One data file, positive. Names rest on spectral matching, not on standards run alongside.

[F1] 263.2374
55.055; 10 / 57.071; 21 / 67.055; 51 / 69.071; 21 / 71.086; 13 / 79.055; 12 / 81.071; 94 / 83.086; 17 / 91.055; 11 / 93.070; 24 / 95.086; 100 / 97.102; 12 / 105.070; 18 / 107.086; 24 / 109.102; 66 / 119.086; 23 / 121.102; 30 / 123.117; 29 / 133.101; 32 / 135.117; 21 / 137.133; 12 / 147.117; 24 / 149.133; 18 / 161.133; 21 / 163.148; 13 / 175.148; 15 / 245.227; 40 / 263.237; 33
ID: [M+H]+ of 2,4,6-Tri-tert-butylphenol (C18H30O); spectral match. c1c(C(C)(C)C)cc(C(C)(C)C)c(O)c1C(C)(C)C. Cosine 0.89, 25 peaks. It comes off at 7.3 min.
Peak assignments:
263.237 C18H31O+ precursor
245.227 C18H29+ (loss of H2O)
175.148 C13H19+ (loss of C5H12O)
163.148 C12H19+
161.133 C12H17+
149.133 C11H17+
119.086 C9H11+
109.102 C8H13+
107.086 C8H11+
105.070 C8H9+
95.086 C7H11+
93.070 C7H9+
91.055 C7H7+
83.086 C6H11+
81.071 C6H9+
79.055 C6H7+
69.071 C5H9+
67.055 C5H7+
57.071 C4H9+
55.055 C4H7+

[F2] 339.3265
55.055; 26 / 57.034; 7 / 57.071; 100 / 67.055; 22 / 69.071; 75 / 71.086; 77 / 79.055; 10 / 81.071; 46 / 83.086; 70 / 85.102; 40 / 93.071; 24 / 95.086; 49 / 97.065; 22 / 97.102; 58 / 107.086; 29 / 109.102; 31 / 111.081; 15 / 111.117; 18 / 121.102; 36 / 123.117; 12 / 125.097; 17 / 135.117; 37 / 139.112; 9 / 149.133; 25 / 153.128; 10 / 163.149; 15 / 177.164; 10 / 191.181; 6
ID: [M+H]+ of FA 22:1, C22H42O2; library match, given at the level the spectrum supports. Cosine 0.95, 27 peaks. It comes off at 7.6 min.
Peak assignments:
163.149 C12H19+
149.133 C11H17+
139.112 C9H15O+
125.097 C8H13O+
111.117 C8H15+
111.081 C7H11O+
109.102 C8H13+
107.086 C8H11+
97.102 C7H13+
97.065 C6H9O+
95.086 C7H11+
93.071 C7H9+
85.102 C6H13+
83.086 C6H11+
81.071 C6H9+
79.055 C6H7+
71.086 C5H11+
69.071 C5H9+
67.055 C5H7+
57.071 C4H9+
57.034 C3H5O+
55.055 C4H7+

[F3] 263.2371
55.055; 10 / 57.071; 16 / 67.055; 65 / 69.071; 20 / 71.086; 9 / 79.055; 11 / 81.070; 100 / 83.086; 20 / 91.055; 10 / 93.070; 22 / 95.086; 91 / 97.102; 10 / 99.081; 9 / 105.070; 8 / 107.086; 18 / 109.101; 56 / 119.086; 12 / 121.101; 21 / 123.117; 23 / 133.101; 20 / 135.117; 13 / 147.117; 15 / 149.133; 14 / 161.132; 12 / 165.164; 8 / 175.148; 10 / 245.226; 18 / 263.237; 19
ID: FA 18:2, C18H32O2, [M+H-H2O]+ (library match). Belongs to fatty acid. It comes off at 6.9 min.
Peak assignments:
263.237 C18H31O+ precursor
175.148 C13H19+ (loss of C5H12O)
161.132 C12H17+
149.133 C11H17+
119.086 C9H11+
109.101 C8H13+
107.086 C8H11+
105.070 C8H9+
99.081 C6H11O+
97.102 C7H13+
95.086 C7H11+
93.070 C7H9+
91.055 C7H7+
83.086 C6H11+
81.070 C6H9+
79.055 C6H7+
71.086 C5H11+
69.071 C5H9+
67.055 C5H7+
57.071 C4H9+
55.055 C4H7+

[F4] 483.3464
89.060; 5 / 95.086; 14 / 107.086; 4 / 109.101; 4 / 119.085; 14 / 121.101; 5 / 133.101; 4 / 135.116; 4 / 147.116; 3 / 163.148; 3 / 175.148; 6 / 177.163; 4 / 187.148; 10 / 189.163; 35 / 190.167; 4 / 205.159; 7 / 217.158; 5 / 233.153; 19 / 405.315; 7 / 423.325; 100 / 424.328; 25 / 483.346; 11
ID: C31H46O4, [M+H]+: COC(=O)C1(C)CCC2(C)CCC3(C)C(=CC(=O)C4C5(C)CCC(=O)C(C)(C)C5CCC43C)C2C1 or an isomer (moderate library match). Could also be COC(=O)C1(C)CCC2(C)CCC3(C)C(=C2C1)CC(=O)C1C2(C)CCC(=O)C(C)(C)C2CCC13C. It comes off at 7.2 min.
Peak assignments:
483.346 C31H47O4+ precursor
423.325 C29H43O2+ (loss of C2H4O2)
405.315 C29H41O+ (loss of C2H6O3)
233.153 C15H21O2+
217.158 C15H21O+
205.159 C14H21O+
189.163 C14H21+
187.148 C14H19+
175.148 C13H19+
163.148 C12H19+
119.085 C9H11+
109.101 C8H13+
107.086 C8H11+
95.086 C7H11+

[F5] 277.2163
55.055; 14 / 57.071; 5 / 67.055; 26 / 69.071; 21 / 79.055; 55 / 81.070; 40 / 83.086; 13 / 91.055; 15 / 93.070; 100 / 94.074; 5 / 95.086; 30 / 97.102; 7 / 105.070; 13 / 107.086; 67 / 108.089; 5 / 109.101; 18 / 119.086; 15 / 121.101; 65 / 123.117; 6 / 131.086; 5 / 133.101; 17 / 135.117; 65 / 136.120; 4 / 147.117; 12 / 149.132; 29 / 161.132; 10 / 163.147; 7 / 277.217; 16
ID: FA 18:3;O, C18H30O3, [M+H-H2O]+ (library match). Only the carbons, unsaturation and extra oxygens of the chain are known. Belongs to fatty acid. It comes off at 6.7 min.
Peak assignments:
277.217 C18H29O2+ precursor
163.147 C12H19+
161.132 C12H17+
149.132 C11H17+
131.086 C10H11+
119.086 C9H11+
109.101 C8H13+
107.086 C8H11+
105.070 C8H9+
97.102 C7H13+
95.086 C7H11+
93.070 C7H9+
91.055 C7H7+
83.086 C6H11+
81.070 C6H9+
79.055 C6H7+
69.071 C5H9+
67.055 C5H7+
57.071 C4H9+
55.055 C4H7+

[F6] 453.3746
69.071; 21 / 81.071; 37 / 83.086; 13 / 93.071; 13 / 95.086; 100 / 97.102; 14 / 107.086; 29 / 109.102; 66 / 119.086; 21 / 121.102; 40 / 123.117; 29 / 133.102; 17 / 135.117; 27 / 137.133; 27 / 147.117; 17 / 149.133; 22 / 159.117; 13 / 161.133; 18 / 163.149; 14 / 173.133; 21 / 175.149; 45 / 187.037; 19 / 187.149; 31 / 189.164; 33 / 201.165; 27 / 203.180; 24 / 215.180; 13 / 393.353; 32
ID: Level 2: Katonic acid methyl ester | C31H50O3 | [M+H-H2O]+ | COC(=O)C1(C)CCC2(C)CCC3(C)C(=CCC4C5(C)CCC(O)C(C)(C)C5CCC43C)C2C1. It comes off at 8.2 min.
Peak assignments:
393.353 C29H45+ (loss of C2H4O2)
215.180 C16H23+
203.180 C15H23+
201.165 C15H21+
189.164 C14H21+
187.149 C14H19+
175.149 C13H19+
173.133 C13H17+
163.149 C12H19+
161.133 C12H17+
159.117 C12H15+
149.133 C11H17+
137.133 C10H17+
119.086 C9H11+
109.102 C8H13+
107.086 C8H11+
97.102 C7H13+
95.086 C7H11+
93.071 C7H9+
83.086 C6H11+
81.071 C6H9+
69.071 C5H9+

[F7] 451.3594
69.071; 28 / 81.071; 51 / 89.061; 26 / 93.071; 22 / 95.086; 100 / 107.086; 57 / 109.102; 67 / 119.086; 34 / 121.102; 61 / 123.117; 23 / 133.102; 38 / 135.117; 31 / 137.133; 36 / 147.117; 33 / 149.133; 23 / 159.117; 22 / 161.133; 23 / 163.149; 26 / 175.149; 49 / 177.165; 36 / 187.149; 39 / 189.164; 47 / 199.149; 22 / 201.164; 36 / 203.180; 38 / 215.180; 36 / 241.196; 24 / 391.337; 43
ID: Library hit: methyl betulonate; C31H48O3; [M+H-H2O]+; C=C(C)C1CCC2(C(=O)OC)CCC3(C)C(CCC4C5(C)CCC(=O)C(C)(C)C5CCC43C)C12. Class: Lipids and lipid-like molecules > Prenol lipids. It comes off at 8.4 min.
Peak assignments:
391.337 C29H43+ (loss of C2H4O2)
241.196 C18H25+
215.180 C16H23+
203.180 C15H23+
201.164 C15H21+
199.149 C15H19+
189.164 C14H21+
187.149 C14H19+
177.165 C13H21+
175.149 C13H19+
163.149 C12H19+
161.133 C12H17+
159.117 C12H15+
149.133 C11H17+
137.133 C10H17+
119.086 C9H11+
109.102 C8H13+
107.086 C8H11+
95.086 C7H11+
93.071 C7H9+
81.071 C6H9+
69.071 C5H9+

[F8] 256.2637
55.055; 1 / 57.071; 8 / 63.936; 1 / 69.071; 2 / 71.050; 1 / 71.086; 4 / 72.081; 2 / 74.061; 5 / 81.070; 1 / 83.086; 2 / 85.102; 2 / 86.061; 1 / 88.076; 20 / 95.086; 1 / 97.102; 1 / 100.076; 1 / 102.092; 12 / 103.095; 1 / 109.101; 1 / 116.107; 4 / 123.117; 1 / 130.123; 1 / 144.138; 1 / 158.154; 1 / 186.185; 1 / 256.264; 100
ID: [M+H]+, C16H33NO, CCCCCCCCCCCCCCCC(N)=O, Palmitamide [level 2] Lipid shorthand: FA 16:0 amide. The spectrum does not place double bonds or branches. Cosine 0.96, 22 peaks. It comes off at 7.1 min.
Peak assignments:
256.264 C16H34NO+ precursor
158.154 C9H20NO+ (loss of C7H14)
144.138 C8H18NO+
130.123 C7H16NO+
116.107 C6H14NO+
109.101 C8H13+
102.092 C5H12NO+
100.076 C5H10NO+
97.102 C7H13+
95.086 C7H11+
88.076 C4H10NO+
86.061 C4H8NO+
85.102 C6H13+
83.086 C6H11+
81.070 C6H9+
74.061 C3H8NO+
71.086 C5H11+
71.050 C4H7O+
69.071 C5H9+
57.071 C4H9+
55.055 C4H7+

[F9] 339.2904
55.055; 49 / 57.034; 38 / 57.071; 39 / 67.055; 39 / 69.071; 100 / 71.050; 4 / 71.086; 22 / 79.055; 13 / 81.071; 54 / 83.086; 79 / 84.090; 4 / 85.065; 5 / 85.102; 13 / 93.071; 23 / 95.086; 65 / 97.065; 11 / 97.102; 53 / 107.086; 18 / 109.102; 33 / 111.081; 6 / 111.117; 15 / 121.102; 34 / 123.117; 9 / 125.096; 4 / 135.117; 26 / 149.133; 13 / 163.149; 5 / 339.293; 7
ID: MG 18:1, C21H40O4, [M+H-H2O]+ (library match). It comes off at 7.5 min.
Peak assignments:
339.293 C21H39O3+ precursor
163.149 C12H19+
149.133 C11H17+
125.096 C8H13O+
111.117 C8H15+
111.081 C7H11O+
109.102 C8H13+
107.086 C8H11+
97.102 C7H13+
97.065 C6H9O+
95.086 C7H11+
93.071 C7H9+
85.102 C6H13+
85.065 C5H9O+
83.086 C6H11+
81.071 C6H9+
79.055 C6H7+
71.086 C5H11+
71.050 C4H7O+
69.071 C5H9+
67.055 C5H7+
57.071 C4H9+
57.034 C3H5O+
55.055 C4H7+

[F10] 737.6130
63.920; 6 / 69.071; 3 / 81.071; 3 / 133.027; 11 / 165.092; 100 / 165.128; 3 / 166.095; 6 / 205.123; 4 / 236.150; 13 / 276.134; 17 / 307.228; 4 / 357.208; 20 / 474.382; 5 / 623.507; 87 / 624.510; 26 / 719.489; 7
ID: No confident match or formula. It comes off at 8.5 min.

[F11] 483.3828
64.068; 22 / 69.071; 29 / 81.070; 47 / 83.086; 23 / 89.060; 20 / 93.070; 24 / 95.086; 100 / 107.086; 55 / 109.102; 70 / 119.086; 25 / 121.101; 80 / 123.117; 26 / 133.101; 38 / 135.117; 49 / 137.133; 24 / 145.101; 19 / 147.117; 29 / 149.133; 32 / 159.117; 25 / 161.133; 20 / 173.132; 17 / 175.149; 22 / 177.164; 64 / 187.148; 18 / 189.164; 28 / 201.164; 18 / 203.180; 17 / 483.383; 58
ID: Level 2: C32H50O3 | [M+H]+ | C=C(C)C1CCC2(COC(C)=O)CCC3(C)C(CCC4C5(C)CCC(=O)C(C)(C)C5CCC43C)C12 A positional isomer or stereoisomer could give the same spectrum. Class: Lipids and lipid-like molecules / Prenol lipids. It comes off at 8.3 min.
Peak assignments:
483.383 C32H51O3+ precursor
203.180 C15H23+
201.164 C15H21+
189.164 C14H21+
187.148 C14H19+
177.164 C13H21+
175.149 C13H19+
173.132 C13H17+
161.133 C12H17+
159.117 C12H15+
149.133 C11H17+
145.101 C11H13+
137.133 C10H17+
119.086 C9H11+
109.102 C8H13+
107.086 C8H11+
95.086 C7H11+
93.070 C7H9+
83.086 C6H11+
81.070 C6H9+
69.071 C5H9+

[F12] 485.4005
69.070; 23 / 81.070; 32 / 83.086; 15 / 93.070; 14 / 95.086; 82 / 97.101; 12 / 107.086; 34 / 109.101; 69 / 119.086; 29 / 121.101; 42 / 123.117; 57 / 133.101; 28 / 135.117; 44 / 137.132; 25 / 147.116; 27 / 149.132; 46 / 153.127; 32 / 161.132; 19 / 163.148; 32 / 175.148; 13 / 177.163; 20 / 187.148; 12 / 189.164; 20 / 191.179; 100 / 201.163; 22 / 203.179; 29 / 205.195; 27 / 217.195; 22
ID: C32H52O3, seen as [M+H]+. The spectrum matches 4,5,9,9,13,20,20-heptamethyl-24-oxahexacyclo[17.3.2.0<1,18>.0<4,17>.0<5,14>.0< 8,13>]tetracos-10-yl acetate, CC(=O)OC1CCC2(C)C(CCC3(C)C2CCC2C4C5OCC4(CCC5(C)C)CCC23C)C1(C)C (MSI level 2). It comes off at 8.5 min.
Peak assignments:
217.195 C16H25+
205.195 C15H25+
203.179 C15H23+
201.163 C15H21+
191.179 C14H23+
189.164 C14H21+
187.148 C14H19+
177.163 C13H21+
175.148 C13H19+
163.148 C12H19+
161.132 C12H17+
149.132 C11H17+
137.132 C10H17+
119.086 C9H11+
109.101 C8H13+
107.086 C8H11+
97.101 C7H13+
95.086 C7H11+
93.070 C7H9+
83.086 C6H11+
81.070 C6H9+
69.070 C5H9+

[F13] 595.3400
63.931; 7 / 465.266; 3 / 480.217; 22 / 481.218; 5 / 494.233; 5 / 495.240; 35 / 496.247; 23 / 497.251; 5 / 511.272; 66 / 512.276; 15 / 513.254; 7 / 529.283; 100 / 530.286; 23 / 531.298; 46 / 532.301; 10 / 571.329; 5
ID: Not annotated. It comes off at 6.8 min.

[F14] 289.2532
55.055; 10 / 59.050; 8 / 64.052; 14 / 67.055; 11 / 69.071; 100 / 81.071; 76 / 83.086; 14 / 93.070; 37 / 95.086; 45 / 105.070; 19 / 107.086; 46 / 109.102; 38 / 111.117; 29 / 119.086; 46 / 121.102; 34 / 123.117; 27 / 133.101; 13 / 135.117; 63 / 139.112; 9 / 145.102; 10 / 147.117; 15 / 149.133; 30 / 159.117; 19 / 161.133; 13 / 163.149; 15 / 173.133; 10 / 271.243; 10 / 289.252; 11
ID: Lipid FA 20:3 (C20H34O2, [M+H-H2O]+), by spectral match. It comes off at 7.5 min.
Peak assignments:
289.252 C20H33O+ precursor
271.243 C20H31+ (loss of H2O)
173.133 C13H17+
163.149 C12H19+
161.133 C12H17+
159.117 C12H15+
149.133 C11H17+
145.102 C11H13+
119.086 C9H11+
109.102 C8H13+
107.086 C8H11+
105.070 C8H9+
95.086 C7H11+
93.070 C7H9+
83.086 C6H11+
81.071 C6H9+
69.071 C5H9+
67.055 C5H7+
55.055 C4H7+

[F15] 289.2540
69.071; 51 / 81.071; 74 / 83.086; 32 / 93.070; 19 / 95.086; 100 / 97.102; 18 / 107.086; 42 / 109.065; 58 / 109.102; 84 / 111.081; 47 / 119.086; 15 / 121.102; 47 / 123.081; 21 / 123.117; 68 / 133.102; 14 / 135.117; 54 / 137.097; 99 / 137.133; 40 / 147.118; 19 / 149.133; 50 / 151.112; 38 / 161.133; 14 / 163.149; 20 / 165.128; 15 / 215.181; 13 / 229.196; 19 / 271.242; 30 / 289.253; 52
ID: Unknown. It comes off at 7.5 min.

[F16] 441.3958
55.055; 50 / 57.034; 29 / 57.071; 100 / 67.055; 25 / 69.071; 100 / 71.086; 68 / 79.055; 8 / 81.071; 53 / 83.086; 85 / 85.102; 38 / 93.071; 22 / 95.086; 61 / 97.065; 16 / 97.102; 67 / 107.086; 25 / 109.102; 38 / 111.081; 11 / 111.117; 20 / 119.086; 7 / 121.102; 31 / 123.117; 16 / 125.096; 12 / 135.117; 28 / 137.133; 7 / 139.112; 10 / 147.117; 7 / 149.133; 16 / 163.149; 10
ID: Lipid MG 24:1 (C27H52O4, [M+H]+), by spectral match. Belongs to monoacylglycerol. It comes off at 7.9 min.
Peak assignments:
163.149 C12H19+
149.133 C11H17+
139.112 C9H15O+
137.133 C10H17+
125.096 C8H13O+
119.086 C9H11+
111.117 C8H15+
111.081 C7H11O+
109.102 C8H13+
107.086 C8H11+
97.102 C7H13+
97.065 C6H9O+
95.086 C7H11+
93.071 C7H9+
85.102 C6H13+
83.086 C6H11+
81.071 C6H9+
79.055 C6H7+
71.086 C5H11+
69.071 C5H9+
67.055 C5H7+
57.071 C4H9+
57.034 C3H5O+
55.055 C4H7+

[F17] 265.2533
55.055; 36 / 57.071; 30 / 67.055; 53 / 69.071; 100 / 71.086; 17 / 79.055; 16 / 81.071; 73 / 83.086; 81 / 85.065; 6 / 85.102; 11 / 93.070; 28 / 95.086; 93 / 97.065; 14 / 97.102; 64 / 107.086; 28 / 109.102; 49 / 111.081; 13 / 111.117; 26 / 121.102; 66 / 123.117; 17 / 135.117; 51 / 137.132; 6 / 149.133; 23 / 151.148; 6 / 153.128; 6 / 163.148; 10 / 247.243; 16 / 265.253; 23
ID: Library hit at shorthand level: FA 18:1 | C18H34O2 | [M+H-H2O]+. The chain is known only by its carbons and double bonds. It comes off at 7.5 min.
Peak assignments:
265.253 C18H33O+ precursor
247.243 C18H31+ (loss of H2O)
163.148 C12H19+
153.128 C10H17O+
151.148 C11H19+
149.133 C11H17+
137.132 C10H17+
111.117 C8H15+
111.081 C7H11O+
109.102 C8H13+
107.086 C8H11+
97.102 C7H13+
97.065 C6H9O+
95.086 C7H11+
93.070 C7H9+
85.102 C6H13+
85.065 C5H9O+
83.086 C6H11+
81.071 C6H9+
79.055 C6H7+
71.086 C5H11+
69.071 C5H9+
67.055 C5H7+
57.071 C4H9+
55.055 C4H7+

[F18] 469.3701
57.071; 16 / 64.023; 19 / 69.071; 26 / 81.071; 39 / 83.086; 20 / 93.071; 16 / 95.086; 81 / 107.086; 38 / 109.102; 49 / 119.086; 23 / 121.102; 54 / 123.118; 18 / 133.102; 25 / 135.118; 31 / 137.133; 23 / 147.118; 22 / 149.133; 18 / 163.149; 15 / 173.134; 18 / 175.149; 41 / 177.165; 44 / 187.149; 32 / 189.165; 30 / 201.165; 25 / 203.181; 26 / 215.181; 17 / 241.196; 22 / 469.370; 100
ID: [M+H]+ of methyl betulonate (C31H48O3); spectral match. C=C(C)C1CCC2(C(=O)OC)CCC3(C)C(CCC4C5(C)CCC(=O)C(C)(C)C5CCC43C)C12. It comes off at 8.3 min.
Peak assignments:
469.370 C31H49O3+ precursor
241.196 C18H25+
215.181 C16H23+
201.165 C15H21+
189.165 C14H21+
187.149 C14H19+
177.165 C13H21+
175.149 C13H19+
173.134 C13H17+
163.149 C12H19+
149.133 C11H17+
137.133 C10H17+
119.086 C9H11+
109.102 C8H13+
107.086 C8H11+
95.086 C7H11+
93.071 C7H9+
83.086 C6H11+
81.071 C6H9+
69.071 C5H9+

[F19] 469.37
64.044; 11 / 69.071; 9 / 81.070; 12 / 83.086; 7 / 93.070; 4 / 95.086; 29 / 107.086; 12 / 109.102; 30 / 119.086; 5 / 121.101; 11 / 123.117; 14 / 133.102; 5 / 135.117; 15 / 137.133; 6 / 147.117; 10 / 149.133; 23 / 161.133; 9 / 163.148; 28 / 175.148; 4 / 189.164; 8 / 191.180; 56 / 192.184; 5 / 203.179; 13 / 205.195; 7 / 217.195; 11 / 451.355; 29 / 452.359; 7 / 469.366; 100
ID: Level 3: C31H48O3 | [M+H]+ | methyl betulonate or isomer | C=C(C)C1CCC2(C(=O)OC)CCC3(C)C(CCC4C5(C)CCC(=O)C(C)(C)C5CCC43C)C12. (Prenol lipids). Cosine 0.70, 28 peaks. It comes off at 7.8 min.
Peak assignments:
469.366 C31H49O3+ precursor
203.179 C15H23+
191.180 C14H23+
189.164 C14H21+
175.148 C13H19+
163.148 C12H19+
161.133 C12H17+
149.133 C11H17+
137.133 C10H17+
119.086 C9H11+
109.102 C8H13+
107.086 C8H11+
95.086 C7H11+
93.070 C7H9+
83.086 C6H11+
81.070 C6H9+
69.071 C5H9+

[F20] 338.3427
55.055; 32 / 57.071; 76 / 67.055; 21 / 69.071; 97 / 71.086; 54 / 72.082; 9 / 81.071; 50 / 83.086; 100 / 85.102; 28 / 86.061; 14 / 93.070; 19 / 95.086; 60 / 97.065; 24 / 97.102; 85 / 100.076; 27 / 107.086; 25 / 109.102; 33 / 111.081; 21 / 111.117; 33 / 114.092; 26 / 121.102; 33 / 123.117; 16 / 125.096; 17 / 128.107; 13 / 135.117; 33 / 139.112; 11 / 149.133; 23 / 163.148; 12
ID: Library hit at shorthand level: FA 22:1 amide | C22H43NO | [M+H]+. The chain is known only by its carbons and double bonds. (fatty acid amide). It comes off at 8.4 min.
Peak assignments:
163.148 C12H19+
149.133 C11H17+
139.112 C9H15O+
128.107 C7H14NO+
125.096 C8H13O+
114.092 C6H12NO+
111.117 C8H15+
111.081 C7H11O+
109.102 C8H13+
107.086 C8H11+
100.076 C5H10NO+
97.102 C7H13+
97.065 C6H9O+
95.086 C7H11+
93.070 C7H9+
86.061 C4H8NO+
85.102 C6H13+
83.086 C6H11+
81.071 C6H9+
71.086 C5H11+
69.071 C5H9+
67.055 C5H7+
57.071 C4H9+
55.055 C4H7+

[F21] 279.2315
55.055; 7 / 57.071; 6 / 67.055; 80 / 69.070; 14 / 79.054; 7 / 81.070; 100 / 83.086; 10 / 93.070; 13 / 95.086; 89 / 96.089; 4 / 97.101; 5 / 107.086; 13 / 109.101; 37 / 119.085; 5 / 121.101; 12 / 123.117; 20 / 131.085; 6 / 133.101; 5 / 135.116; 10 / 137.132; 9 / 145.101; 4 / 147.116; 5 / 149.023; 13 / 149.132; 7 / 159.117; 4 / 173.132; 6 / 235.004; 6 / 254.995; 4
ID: [M+H-H2O]+ of FA 18:2;O, C18H32O3; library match, given at the level the spectrum supports. Compound class: fatty acid. It comes off at 7.2 min.
Peak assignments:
149.132 C11H17+
145.101 C11H13+
137.132 C10H17+
131.085 C10H11+
119.085 C9H11+
109.101 C8H13+
107.086 C8H11+
97.101 C7H13+
95.086 C7H11+
93.070 C7H9+
83.086 C6H11+
81.070 C6H9+
79.054 C6H7+
69.070 C5H9+
67.055 C5H7+
57.071 C4H9+
55.055 C4H7+

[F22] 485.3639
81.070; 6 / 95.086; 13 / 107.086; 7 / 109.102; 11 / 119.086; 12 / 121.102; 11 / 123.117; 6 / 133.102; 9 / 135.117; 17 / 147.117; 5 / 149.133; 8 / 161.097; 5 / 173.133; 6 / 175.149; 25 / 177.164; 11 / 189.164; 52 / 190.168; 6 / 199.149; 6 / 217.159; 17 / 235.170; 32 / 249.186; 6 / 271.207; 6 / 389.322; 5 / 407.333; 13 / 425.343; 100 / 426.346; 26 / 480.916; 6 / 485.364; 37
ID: Level 3: C31H48O4 | [M+H]+ | COC(=O)C1(C)CCC2(C)CCC3(C)C(=C2C1)CC(=O)C1C2(C)CCC(O)C(C)(C)C2CCC13C or isomer. It comes off at 6.9 min.
Peak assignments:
485.364 C31H49O4+ precursor
425.343 C29H45O2+ (loss of C2H4O2)
407.333 C29H43O+ (loss of C2H6O3)
271.207 C19H27O+
249.186 C16H25O2+
235.170 C15H23O2+
217.159 C15H21O+
199.149 C15H19+
189.164 C14H21+
177.164 C13H21+
175.149 C13H19+
173.133 C13H17+
149.133 C11H17+
119.086 C9H11+
109.102 C8H13+
107.086 C8H11+
95.086 C7H11+
81.070 C6H9+

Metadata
Source: Euphorbiaceae
Mass spectrometer: Q-Exactive Plus
Preparation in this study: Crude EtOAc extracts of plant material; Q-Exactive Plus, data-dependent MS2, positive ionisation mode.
Method: Q-Exactive Plus, ddMS2, positive mode
Setting: New Caledonia
Material: plant crude extract
Extract: ethyl acetate
Study: New Caledonian Euphorbiaceae part1
